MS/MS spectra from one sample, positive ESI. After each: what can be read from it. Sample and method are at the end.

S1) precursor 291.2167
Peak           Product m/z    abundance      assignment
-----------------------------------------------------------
1              89.0598        369            C4H9O2+
2              93.0699        319            C7H9+
3              95.0856        275            C7H11+
4              97.0648        329            C6H9O+
5              107.0703       303            C4H11O3+
6              107.0856       407            C8H11+
7              117.0546       338            C5H9O3+
8              135.1169       999            C10H15+
9              145.1013       203            C11H13+
10             153.1275       808            C10H17O+
11             171.1168       213
12             197.1535       703            C12H21O2+
13             215.1432       283
14             231.1380       267
15             245.1541       212
16             259.1907       844            C14H27O4+
17             273.1492       247
18             273.1851       481
Interpretation: Ion C15H31O5+, likely [M+H]+ of C15H30O5; structure open. Likely class: Fatty Acyls. Retention time: 8.8 min.

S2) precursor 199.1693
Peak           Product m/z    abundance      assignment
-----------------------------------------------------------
1              79.0544        91             C6H7+
2              81.0700        729            C6H9+
3              83.0856        157            C6H11+
4              85.0649        258            C5H9O+
5              93.0699        230            C7H9+
6              95.0855        244            C7H11+
7              97.1012        93             C7H13+
8              99.0804        121            C6H11O+
9              107.0855       431            C8H11+
10             109.1012       400            C8H13+
11             111.1168       40             C8H15+
12             121.1012       291            C9H13+
13             123.1168       353            C9H15+
14             125.0961       42             C8H13O+
15             135.1168       102            C10H15+
16             163.1481       392            C12H19+
17             181.1586       56             C12H21O+
18             199.1692       999            C12H23O2+ precursor
Interpretation: Ion formula C12H23O2+; adduct and structure open. Retention time: 8.8 min.

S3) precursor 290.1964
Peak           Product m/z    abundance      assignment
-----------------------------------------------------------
1              81.0701        38
2              95.0856        55             C7H11+
3              97.0648        41             C6H9O+
4              121.1012       63             C9H13+
5              125.0598       41             C7H9O2+
6              131.0855       43             C10H11+
7              135.1169       50             C10H15+
8              139.1118       172            C9H15O+
9              145.1013       106            C11H13+
10             163.1118       285            C11H15O+
11             167.1068       182
12             181.1223       72             C11H17O2+
13             187.1328       38
14             191.1067       249            C12H15O2+
15             195.1380       87             C12H19O2+
16             209.1173       506            C12H17O3+
17             227.1280       999            C12H19O4+
18             241.1436       471            C13H21O4+
Interpretation: Ion formula C14H28NO5+; adduct and structure open. Retention time: 8.7 min.

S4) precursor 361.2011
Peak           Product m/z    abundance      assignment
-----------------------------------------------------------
1              95.0855        128            C7H11+
2              119.0856       122            C9H11+
3              121.1012       130            C9H13+
4              127.0391       564            C6H7O3+
5              133.1011       120            C10H13+
6              145.1011       133            C11H13+
7              159.1169       148            C12H15+
8              173.0959       119            C12H13O+
9              241.1227       124            C16H17O2+
10             269.1541       188            C18H21O2+
11             283.1695       190            C19H23O2+
12             297.1853       131            C20H25O2+
13             301.1801       120            C19H25O3+
14             311.1647       145            C20H23O3+
15             315.1953       125            C20H27O3+
16             329.1756       237            C20H25O4+
17             343.1909       253            C21H27O4+
18             361.2008       999            C21H29O5+ precursor
Interpretation: Ion formula C21H29O5+; adduct and structure open. Retention time: 8.7 min.

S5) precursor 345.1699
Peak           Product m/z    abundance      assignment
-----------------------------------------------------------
1              81.0701        155            C6H9+
2              93.0700        161            C7H9+
3              95.0856        192            C7H11+
4              107.0857       160            C8H11+
5              133.1013       185            C10H13+
6              135.0806       152            C9H11O+
7              145.1014       152            C11H13+
8              157.1010       153            C12H13+
9              159.1171       147            C12H15+
10             211.1125       155            C15H15O+
11             225.1279       167            C16H17O+
12             239.1435       157            C17H19O+
13             267.1396       154
14             285.1488       190            C18H21O3+
15             299.1642       205            C19H23O3+
16             327.1591       306            C20H23O4+
17             327.1960       217
18             345.1688       999            C20H25O5+ precursor
Interpretation: Ion formula C20H25O5+; adduct and structure open. Retention time: 8.8 min.

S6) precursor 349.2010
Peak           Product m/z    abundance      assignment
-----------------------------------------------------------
1              95.0855        220            C7H11+
2              107.0855       211            C8H11+
3              173.0962       221            C12H13O+
4              187.1117       213            C13H15O+
5              193.0860       303            C11H13O3+
6              203.1067       318            C13H15O2+
7              211.1482       269            C16H19+
8              219.1016       408            C13H15O3+
9              221.1170       271            C13H17O3+
10             229.1230       312            C15H17O2+
11             257.1537       735            C17H21O2+
12             271.1693       281            C18H23O2+
13             275.1656       318
14             285.1849       421            C19H25O2+
15             303.1958       268            C19H27O3+
16             313.1797       340            C20H25O3+
17             331.1908       584            C20H27O4+
18             349.1999       999            C20H29O5+ precursor
Interpretation: Ion formula C20H29O5+; adduct and structure open. Retention time: 8.9 min.

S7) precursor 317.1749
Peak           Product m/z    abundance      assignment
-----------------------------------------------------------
1              95.0856        171            C7H11+
2              105.0700       174            C8H9+
3              107.0857       202            C8H11+
4              119.0855       185            C9H11+
5              133.1012       167            C10H13+
6              145.1012       190            C11H13+
7              157.1013       204            C12H13+
8              171.1168       183            C13H15+
9              183.1171       173            C14H15+
10             197.1325       193            C15H17+
11             211.1487       162            C16H19+
12             243.1383       176            C16H19O2+
13             253.1593       175            C18H21O+
14             257.1539       260            C17H21O2+
15             271.1696       393            C18H23O2+
16             299.1645       423            C19H23O3+
17             299.2002       206
18             317.1743       999            C19H25O4+ precursor
Interpretation: Ion formula C19H25O4+; adduct and structure open. Retention time: 8.8 min.

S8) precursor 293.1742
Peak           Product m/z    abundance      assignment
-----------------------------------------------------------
1              81.0701        104            C6H9+
2              95.0857        101            C7H11+
3              107.0856       99             C8H11+
4              121.1013       109            C9H13+
5              123.0805       175            C8H11O+
6              133.1013       110            C10H13+
7              145.1013       122            C11H13+
8              159.1167       111            C12H15+
9              173.0963       114            C12H13O+
10             173.1326       109
11             187.1118       119            C13H15O+
12             219.1379       115            C14H19O2+
13             233.1173       111            C14H17O3+
14             233.1538       123            C15H21O2+
15             247.1695       106            C16H23O2+
16             261.1490       106
17             275.1645       189            C17H23O3+
18             293.1731       999            C17H25O4+ precursor
Interpretation: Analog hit: parthenolide | C=C1C(=O)OC2C1CCC(C)=CCCC1(C)OC21 | [M+H]+ | delta +44.0262 | +C2H4O. 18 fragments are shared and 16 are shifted. Formula C17H24O4, [M+H]+. The formula is firmer than the structure. Retention time: 8.9 min.

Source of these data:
Source given for the study: environmental samples
Mass spectrometer: Q Exactive
Material: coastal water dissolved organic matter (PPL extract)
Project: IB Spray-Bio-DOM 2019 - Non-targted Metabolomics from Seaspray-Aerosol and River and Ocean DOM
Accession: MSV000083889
